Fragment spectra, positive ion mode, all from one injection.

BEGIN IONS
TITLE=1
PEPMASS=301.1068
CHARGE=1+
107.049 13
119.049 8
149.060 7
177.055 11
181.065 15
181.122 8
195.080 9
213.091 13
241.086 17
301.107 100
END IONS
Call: Composition C17H17O5+; not identified further. Retention time: 215 s.
Fragment ions: 107.049 C7H7O+; 119.049 C8H7O+; 149.060 C9H9O2+; 177.055 C10H9O3+; 181.065 C13H9O+; 195.080 C14H11O+; 213.091 C14H13O2+; 241.086 C15H13O3+; 301.107 C17H17O5+ (precursor)

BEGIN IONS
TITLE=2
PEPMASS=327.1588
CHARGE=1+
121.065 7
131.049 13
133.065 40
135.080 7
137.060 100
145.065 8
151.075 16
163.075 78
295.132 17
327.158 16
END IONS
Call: Composition C20H23O4+; not identified further. Retention time: 218 s.
Fragment ions: 121.065 C8H9O+; 131.049 C9H7O+; 133.065 C9H9O+; 135.080 C9H11O+; 137.060 C8H9O2+; 145.065 C10H9O+; 151.075 C9H11O2+; 163.075 C10H11O2+; 295.132 C19H19O3+; 327.158 C20H23O4+ (precursor)
Candidates, with the chance of each: Secoisolariciresinol, COc1cc(CC(CO)C(CO)Cc2ccc(O)c(OC)c2)ccc1O as [M+H-2H2O]+, p=30%; COc1ccc2c(c1)CC(C1COc3ccc(OC)cc3C1)CO2 as [M+H]+, p=3%; something else, p=67%

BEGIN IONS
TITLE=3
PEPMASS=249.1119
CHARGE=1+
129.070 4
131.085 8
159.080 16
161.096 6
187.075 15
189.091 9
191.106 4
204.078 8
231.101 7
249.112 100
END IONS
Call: Composition C14H17O4+; not identified further. Retention time: 222 s.
Fragment ions: 129.070 C10H9+; 131.085 C10H11+; 159.080 C11H11O+; 161.096 C11H13O+; 187.075 C12H11O2+; 189.091 C12H13O2+; 191.106 C12H15O2+; 204.078 C12H12O3+•; 231.101 C14H15O3+; 249.112 C14H17O4+ (precursor)

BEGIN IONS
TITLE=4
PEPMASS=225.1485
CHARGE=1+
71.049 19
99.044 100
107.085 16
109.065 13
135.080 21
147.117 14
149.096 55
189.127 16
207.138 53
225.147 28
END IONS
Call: Ion C13H21O3+, likely [M+H]+ of C13H20O3; structure open. Retention time: 223 s.
Fragment ions: 71.049 C4H7O+; 99.044 C5H7O2+; 107.085 C8H11+; 109.065 C7H9O+; 135.080 C9H11O+; 147.117 C11H15+; 149.096 C10H13O+; 189.127 C13H17O+; 207.138 C13H19O2+; 225.147 C13H21O3+ (precursor)

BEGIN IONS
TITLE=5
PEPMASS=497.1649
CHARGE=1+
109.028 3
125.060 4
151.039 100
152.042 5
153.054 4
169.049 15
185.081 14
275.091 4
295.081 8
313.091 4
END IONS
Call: Composition C23H29O12+; not identified further. Likely class: Tannins. Retention time: 223 s.
Fragment ions: 151.039 C8H7O3+; 169.049 C8H9O4+; 185.081 C9H13O4+; 295.081 C14H15O7+

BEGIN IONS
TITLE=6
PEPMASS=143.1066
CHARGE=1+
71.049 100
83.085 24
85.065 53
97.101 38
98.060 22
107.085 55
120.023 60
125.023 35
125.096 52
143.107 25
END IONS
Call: Composition C8H15O2+; not identified further. Retention time: 225 s.
Fragment ions: 71.049 C4H7O+; 83.085 C6H11+; 85.065 C5H9O+; 97.101 C7H13+; 107.085 C8H11+; 125.096 C8H13O+; 143.107 C8H15O2+ (precursor)

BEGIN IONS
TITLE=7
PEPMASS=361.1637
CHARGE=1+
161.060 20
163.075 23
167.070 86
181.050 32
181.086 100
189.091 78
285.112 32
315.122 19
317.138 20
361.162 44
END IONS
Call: Composition C20H25O6+; not identified further. Retention time: 226 s.
Fragment ions: 161.060 C10H9O2+; 163.075 C10H11O2+; 167.070 C9H11O3+; 181.050 C9H9O4+; 181.086 C10H13O3+; 189.091 C12H13O2+; 285.112 C17H17O4+; 315.122 C18H19O5+; 317.138 C18H21O5+; 361.162 C20H25O6+ (precursor)

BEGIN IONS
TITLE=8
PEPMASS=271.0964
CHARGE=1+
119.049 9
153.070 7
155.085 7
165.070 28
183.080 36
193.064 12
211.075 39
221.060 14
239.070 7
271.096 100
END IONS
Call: Composition C16H15O4+; not identified further. Retention time: 228 s.
Fragment ions: 119.049 C8H7O+; 153.070 C12H9+; 155.085 C12H11+; 165.070 C13H9+; 183.080 C13H11O+; 193.064 C14H9O+; 211.075 C14H11O2+; 221.060 C15H9O2+; 239.070 C15H11O3+; 271.096 C16H15O4+ (precursor)

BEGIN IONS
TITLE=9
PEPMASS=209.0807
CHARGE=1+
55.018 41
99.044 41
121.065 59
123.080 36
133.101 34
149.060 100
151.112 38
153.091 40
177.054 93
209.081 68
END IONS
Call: Composition C11H13O4+; not identified further. Retention time: 228 s.
Fragment ions: 55.018 C3H3O+; 99.044 C5H7O2+; 121.065 C8H9O+; 123.080 C8H11O+; 149.060 C9H9O2+; 153.091 C9H13O2+; 177.054 C10H9O3+; 209.081 C11H13O4+ (precursor)

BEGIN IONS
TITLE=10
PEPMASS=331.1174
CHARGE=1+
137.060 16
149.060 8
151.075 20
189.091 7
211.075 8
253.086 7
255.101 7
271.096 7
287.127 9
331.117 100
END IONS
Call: Ion C18H19O6+, likely [M+H]+ of C18H18O6; structure open. Retention time: 229 s.
Fragment ions: 137.060 C8H9O2+; 149.060 C9H9O2+; 151.075 C9H11O2+; 189.091 C12H13O2+; 211.075 C14H11O2+; 253.086 C16H13O3+; 255.101 C16H15O3+; 271.096 C16H15O4+; 287.127 C17H19O4+; 331.117 C18H19O6+ (precursor)

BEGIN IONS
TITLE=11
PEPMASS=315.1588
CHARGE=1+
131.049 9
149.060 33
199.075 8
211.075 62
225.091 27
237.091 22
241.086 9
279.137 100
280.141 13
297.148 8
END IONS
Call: Composition C19H23O4+; not identified further. Retention time: 229 s.
Fragment ions: 131.049 C9H7O+; 149.060 C9H9O2+; 199.075 C13H11O2+; 211.075 C14H11O2+; 225.091 C15H13O2+; 237.091 C16H13O2+; 241.086 C15H13O3+; 279.137 C19H19O2+; 297.148 C19H21O3+

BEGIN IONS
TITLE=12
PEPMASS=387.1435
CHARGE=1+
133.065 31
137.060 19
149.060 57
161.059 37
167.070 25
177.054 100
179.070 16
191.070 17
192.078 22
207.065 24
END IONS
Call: Composition C21H23O7+; not identified further. Retention time: 231 s.
Fragment ions: 133.065 C9H9O+; 137.060 C8H9O2+; 149.060 C9H9O2+; 161.059 C10H9O2+; 167.070 C9H11O3+; 177.054 C10H9O3+; 179.070 C10H11O3+; 191.070 C11H11O3+; 192.078 C11H12O3+•; 207.065 C11H11O4+

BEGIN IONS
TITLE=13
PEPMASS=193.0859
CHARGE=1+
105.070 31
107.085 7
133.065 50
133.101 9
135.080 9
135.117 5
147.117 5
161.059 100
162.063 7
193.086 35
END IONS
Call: Composition C11H13O3+; not identified further. Retention time: 231 s.
Fragment ions: 105.070 C8H9+; 107.085 C8H11+; 133.065 C9H9O+; 135.080 C9H11O+; 161.059 C10H9O2+; 193.086 C11H13O3+ (precursor)

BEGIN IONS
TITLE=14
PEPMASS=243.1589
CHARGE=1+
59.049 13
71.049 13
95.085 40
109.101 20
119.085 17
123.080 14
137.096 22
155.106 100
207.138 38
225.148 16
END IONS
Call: Ion C13H23O4+, likely [M+H]+ of C13H22O4; structure open. Retention time: 233 s.
Fragment ions: 59.049 C3H7O+; 71.049 C4H7O+; 95.085 C7H11+; 109.101 C8H13+; 119.085 C9H11+; 123.080 C8H11O+; 137.096 C9H13O+; 155.106 C9H15O2+; 207.138 C13H19O2+; 225.148 C13H21O3+

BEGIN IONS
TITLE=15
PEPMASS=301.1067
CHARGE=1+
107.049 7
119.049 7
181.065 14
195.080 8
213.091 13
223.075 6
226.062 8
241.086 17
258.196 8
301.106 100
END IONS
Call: Best formula C17H16O5 as [M+H]+; not identified further. Retention time: 238 s.
Fragment ions: 107.049 C7H7O+; 119.049 C8H7O+; 181.065 C13H9O+; 195.080 C14H11O+; 213.091 C14H13O2+; 223.075 C15H11O2+; 226.062 C14H10O3+•; 241.086 C15H13O3+; 301.106 C17H17O5+ (precursor)

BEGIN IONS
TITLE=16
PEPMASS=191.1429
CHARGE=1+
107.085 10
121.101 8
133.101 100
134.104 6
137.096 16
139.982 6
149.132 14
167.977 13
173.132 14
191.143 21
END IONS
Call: Composition C13H19O+; not identified further. Retention time: 238 s.
Fragment ions: 107.085 C8H11+; 121.101 C9H13+; 133.101 C10H13+; 137.096 C9H13O+; 149.132 C11H17+; 173.132 C13H17+; 191.143 C13H19O+ (precursor)
Candidates, with the chance of each: CC1=CC(=O)CC(C)(C)C1C=CC(C)O as [M+H-H2O]+, p=4%; 4-(2,6,6-Trimethylcyclohexa-1,3-dienyl)but-3-en-2-one, CC(=O)C=CC1=C(C)C=CCC1(C)C as [M+H]+, p=4%; CC(=O)C=CC1C(C)=CCC(O)C1(C)C as [M+H-H2O]+, p=4%; Megastigmatrienone, C=CC=CC1C(C)=CC(=O)CC1(C)C as [M+H]+, p=3%; something else, p=85%

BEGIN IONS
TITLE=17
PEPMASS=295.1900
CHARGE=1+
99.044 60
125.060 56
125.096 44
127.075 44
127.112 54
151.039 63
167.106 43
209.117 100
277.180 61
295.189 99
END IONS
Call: Ion C17H27O4+, likely [M+H]+ of C17H26O4; structure open. Retention time: 238 s.
Fragment ions: 99.044 C5H7O2+; 125.060 C7H9O2+; 125.096 C8H13O+; 127.075 C7H11O2+; 127.112 C8H15O+; 151.039 C8H7O3+; 167.106 C10H15O2+; 209.117 C12H17O3+; 277.180 C17H25O3+; 295.189 C17H27O4+ (precursor)

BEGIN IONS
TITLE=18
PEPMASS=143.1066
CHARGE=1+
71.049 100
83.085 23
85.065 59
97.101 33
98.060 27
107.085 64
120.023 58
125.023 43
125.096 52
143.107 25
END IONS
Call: Composition C8H15O2+; not identified further. Retention time: 239 s.
Fragment ions: 71.049 C4H7O+; 83.085 C6H11+; 85.065 C5H9O+; 97.101 C7H13+; 107.085 C8H11+; 125.096 C8H13O+; 143.107 C8H15O2+ (precursor)

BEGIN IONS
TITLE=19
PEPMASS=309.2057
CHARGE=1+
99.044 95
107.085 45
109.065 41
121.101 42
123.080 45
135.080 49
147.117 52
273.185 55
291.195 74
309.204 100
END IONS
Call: Composition C18H29O4+; not identified further. Retention time: 240 s.
Fragment ions: 99.044 C5H7O2+; 107.085 C8H11+; 109.065 C7H9O+; 121.101 C9H13+; 123.080 C8H11O+; 135.080 C9H11O+; 147.117 C11H15+; 273.185 C18H25O2+; 291.195 C18H27O3+; 309.204 C18H29O4+ (precursor)

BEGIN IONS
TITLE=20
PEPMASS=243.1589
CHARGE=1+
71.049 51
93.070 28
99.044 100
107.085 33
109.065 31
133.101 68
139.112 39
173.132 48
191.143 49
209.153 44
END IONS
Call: Ion C13H23O4+, likely [M+H]+ of C13H22O4; structure open. Retention time: 245 s.
Fragment ions: 71.049 C4H7O+; 93.070 C7H9+; 99.044 C5H7O2+; 107.085 C8H11+; 109.065 C7H9O+; 133.101 C10H13+; 139.112 C9H15O+

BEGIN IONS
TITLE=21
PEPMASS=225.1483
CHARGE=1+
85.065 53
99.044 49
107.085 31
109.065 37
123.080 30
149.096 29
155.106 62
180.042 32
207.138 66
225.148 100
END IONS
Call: Composition C13H21O3+; not identified further. Retention time: 245 s.
Fragment ions: 85.065 C5H9O+; 99.044 C5H7O2+; 107.085 C8H11+; 109.065 C7H9O+; 123.080 C8H11O+; 149.096 C10H13O+; 155.106 C9H15O2+; 207.138 C13H19O2+; 225.148 C13H21O3+ (precursor)

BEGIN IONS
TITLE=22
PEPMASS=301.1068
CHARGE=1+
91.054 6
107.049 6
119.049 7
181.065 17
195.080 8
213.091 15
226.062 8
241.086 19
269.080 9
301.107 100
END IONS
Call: Composition C17H17O5+; not identified further. Retention time: 249 s.
Fragment ions: 91.054 C7H7+; 107.049 C7H7O+; 119.049 C8H7O+; 181.065 C13H9O+; 195.080 C14H11O+; 213.091 C14H13O2+; 226.062 C14H10O3+•; 241.086 C15H13O3+; 269.080 C16H13O4+; 301.107 C17H17O5+ (precursor)

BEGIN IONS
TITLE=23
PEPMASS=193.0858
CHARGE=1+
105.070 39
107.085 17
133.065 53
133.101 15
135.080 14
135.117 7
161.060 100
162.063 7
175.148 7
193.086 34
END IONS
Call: Composition C11H13O3+; not identified further. Retention time: 249 s.
Fragment ions: 105.070 C8H9+; 107.085 C8H11+; 133.065 C9H9O+; 135.080 C9H11O+; 161.060 C10H9O2+; 193.086 C11H13O3+ (precursor)

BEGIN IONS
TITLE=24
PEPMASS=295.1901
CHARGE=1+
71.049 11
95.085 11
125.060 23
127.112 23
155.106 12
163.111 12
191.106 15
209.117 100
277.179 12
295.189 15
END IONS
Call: Composition C17H27O4+; not identified further. Retention time: 250 s.
Fragment ions: 71.049 C4H7O+; 95.085 C7H11+; 125.060 C7H9O2+; 127.112 C8H15O+; 155.106 C9H15O2+; 163.111 C11H15O+; 191.106 C12H15O2+; 209.117 C12H17O3+; 277.179 C17H25O3+; 295.189 C17H27O4+ (precursor)

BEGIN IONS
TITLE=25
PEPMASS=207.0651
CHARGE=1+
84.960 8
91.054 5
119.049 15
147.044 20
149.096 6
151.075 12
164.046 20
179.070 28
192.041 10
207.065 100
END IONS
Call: Composition C11H11O4+; not identified further. Retention time: 251 s.
Fragment ions: 91.054 C7H7+; 119.049 C8H7O+; 147.044 C9H7O2+; 151.075 C9H11O2+; 164.046 C9H8O3+•; 179.070 C10H11O3+; 192.041 C10H8O4+•; 207.065 C11H11O4+ (precursor)

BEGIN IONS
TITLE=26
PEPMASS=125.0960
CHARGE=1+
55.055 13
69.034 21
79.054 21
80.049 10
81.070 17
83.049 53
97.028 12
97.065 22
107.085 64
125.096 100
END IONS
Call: Composition C8H13O+; not identified further. Retention time: 252 s.
Fragment ions: 55.055 C4H7+; 69.034 C4H5O+; 79.054 C6H7+; 81.070 C6H9+; 83.049 C5H7O+; 97.065 C6H9O+; 107.085 C8H11+; 125.096 C8H13O+ (precursor)

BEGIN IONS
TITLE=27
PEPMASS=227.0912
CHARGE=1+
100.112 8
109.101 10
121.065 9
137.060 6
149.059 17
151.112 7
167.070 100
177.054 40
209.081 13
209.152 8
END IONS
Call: Ion C11H15O5+, likely [M+H]+ of C11H14O5; structure open. Retention time: 254 s.
Fragment ions: 109.101 C8H13+; 121.065 C8H9O+; 137.060 C8H9O2+; 149.059 C9H9O2+; 167.070 C9H11O3+; 177.054 C10H9O3+; 209.081 C11H13O4+

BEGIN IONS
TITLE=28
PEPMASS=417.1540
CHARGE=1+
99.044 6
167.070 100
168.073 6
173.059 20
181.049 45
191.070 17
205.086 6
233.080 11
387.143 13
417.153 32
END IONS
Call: Composition C22H25O8+; not identified further. Likely class: Furanoid lignans. Retention time: 254 s.
Fragment ions: 99.044 C5H7O2+; 167.070 C9H11O3+; 173.059 C11H9O2+; 181.049 C9H9O4+; 191.070 C11H11O3+; 205.086 C12H13O3+; 233.080 C13H13O4+; 387.143 C21H23O7+; 417.153 C22H25O8+ (precursor)

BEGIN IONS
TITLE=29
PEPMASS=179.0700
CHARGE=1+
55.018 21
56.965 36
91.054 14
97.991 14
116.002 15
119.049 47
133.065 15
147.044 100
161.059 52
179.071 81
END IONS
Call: Composition C10H11O3+; not identified further. Retention time: 256 s.
Fragment ions: 55.018 C3H3O+; 91.054 C7H7+; 119.049 C8H7O+; 133.065 C9H9O+; 147.044 C9H7O2+; 161.059 C10H9O2+; 179.071 C10H11O3+ (precursor)

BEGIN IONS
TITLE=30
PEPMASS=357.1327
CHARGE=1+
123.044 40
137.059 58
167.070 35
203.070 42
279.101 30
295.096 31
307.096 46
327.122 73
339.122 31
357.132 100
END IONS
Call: Composition C20H21O6+; not identified further. Retention time: 258 s.
Fragment ions: 123.044 C7H7O2+; 137.059 C8H9O2+; 167.070 C9H11O3+; 203.070 C12H11O3+; 279.101 C18H15O3+; 295.096 C18H15O4+; 307.096 C19H15O4+; 327.122 C19H19O5+; 339.122 C20H19O5+; 357.132 C20H21O6+ (precursor)

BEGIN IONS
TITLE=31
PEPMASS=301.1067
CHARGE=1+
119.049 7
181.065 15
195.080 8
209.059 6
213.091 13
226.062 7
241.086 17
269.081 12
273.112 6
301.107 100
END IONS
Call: Ion C17H17O5+, likely [M+H]+ of C17H16O5; structure open. Retention time: 260 s.
Fragment ions: 119.049 C8H7O+; 181.065 C13H9O+; 195.080 C14H11O+; 209.059 C14H9O2+; 213.091 C14H13O2+; 226.062 C14H10O3+•; 241.086 C15H13O3+; 269.081 C16H13O4+; 273.112 C16H17O4+; 301.107 C17H17O5+ (precursor)

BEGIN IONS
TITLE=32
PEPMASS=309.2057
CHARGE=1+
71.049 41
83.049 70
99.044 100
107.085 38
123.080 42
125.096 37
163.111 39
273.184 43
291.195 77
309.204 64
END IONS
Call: Composition C18H29O4+; not identified further. Retention time: 261 s.
Fragment ions: 71.049 C4H7O+; 83.049 C5H7O+; 99.044 C5H7O2+; 107.085 C8H11+; 123.080 C8H11O+; 125.096 C8H13O+; 163.111 C11H15O+; 273.184 C18H25O2+; 291.195 C18H27O3+; 309.204 C18H29O4+ (precursor)

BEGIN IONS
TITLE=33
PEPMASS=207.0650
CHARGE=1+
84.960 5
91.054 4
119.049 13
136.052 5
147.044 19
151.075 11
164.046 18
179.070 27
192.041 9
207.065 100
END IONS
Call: Composition C11H11O4+; not identified further. Retention time: 262 s.
Fragment ions: 91.054 C7H7+; 119.049 C8H7O+; 136.052 C8H8O2+•; 147.044 C9H7O2+; 151.075 C9H11O2+; 164.046 C9H8O3+•; 179.070 C10H11O3+; 192.041 C10H8O4+•; 207.065 C11H11O4+ (precursor)

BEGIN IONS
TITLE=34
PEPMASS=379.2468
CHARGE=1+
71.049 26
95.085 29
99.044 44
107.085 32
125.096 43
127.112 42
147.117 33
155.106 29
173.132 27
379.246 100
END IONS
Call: Composition C22H35O5+; not identified further. Retention time: 262 s.
Fragment ions: 71.049 C4H7O+; 95.085 C7H11+; 99.044 C5H7O2+; 107.085 C8H11+; 125.096 C8H13O+; 127.112 C8H15O+; 147.117 C11H15+; 155.106 C9H15O2+; 173.132 C13H17+; 379.246 C22H35O5+ (precursor)

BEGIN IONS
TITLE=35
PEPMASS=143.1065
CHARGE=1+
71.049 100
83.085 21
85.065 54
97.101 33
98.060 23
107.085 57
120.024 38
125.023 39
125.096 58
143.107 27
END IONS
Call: Composition C8H15O2+; not identified further. Retention time: 263 s.
Fragment ions: 71.049 C4H7O+; 83.085 C6H11+; 85.065 C5H9O+; 97.101 C7H13+; 107.085 C8H11+; 125.096 C8H13O+; 143.107 C8H15O2+ (precursor)

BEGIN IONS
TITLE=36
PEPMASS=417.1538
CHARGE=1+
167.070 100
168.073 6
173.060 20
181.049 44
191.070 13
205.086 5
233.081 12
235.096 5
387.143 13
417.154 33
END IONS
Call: Composition C22H25O8+; not identified further. Likely class: Furanoid lignans. Retention time: 265 s.
Fragment ions: 167.070 C9H11O3+; 173.060 C11H9O2+; 181.049 C9H9O4+; 191.070 C11H11O3+; 205.086 C12H13O3+; 233.081 C13H13O4+; 235.096 C13H15O4+; 387.143 C21H23O7+; 417.154 C22H25O8+ (precursor)

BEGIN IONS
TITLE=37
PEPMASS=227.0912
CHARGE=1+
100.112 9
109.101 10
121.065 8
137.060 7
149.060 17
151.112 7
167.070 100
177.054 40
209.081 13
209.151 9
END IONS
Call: Ion C11H15O5+, likely [M+H]+ of C11H14O5; structure open. Retention time: 265 s.
Fragment ions: 109.101 C8H13+; 121.065 C8H9O+; 137.060 C8H9O2+; 149.060 C9H9O2+; 167.070 C9H11O3+; 177.054 C10H9O3+; 209.081 C11H13O4+

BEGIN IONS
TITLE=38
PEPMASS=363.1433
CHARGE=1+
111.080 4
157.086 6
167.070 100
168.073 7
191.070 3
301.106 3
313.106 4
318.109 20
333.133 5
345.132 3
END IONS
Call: Composition C19H23O7+; not identified further. Retention time: 266 s.
Fragment ions: 157.086 C8H13O3+; 167.070 C9H11O3+; 318.109 C17H18O6+•; 333.133 C18H21O6+

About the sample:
Source given for the study: built environment
Mass spectrometer: Q Exactive
Preparation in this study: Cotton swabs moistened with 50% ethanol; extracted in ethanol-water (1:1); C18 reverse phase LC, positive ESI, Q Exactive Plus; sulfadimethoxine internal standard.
Material: plastic surface swab
Surface location: elevator_floorButton
Extract: 50% ethanol
Method: C18 positive ESI Q Exactive Plus
Setting: office building
Title: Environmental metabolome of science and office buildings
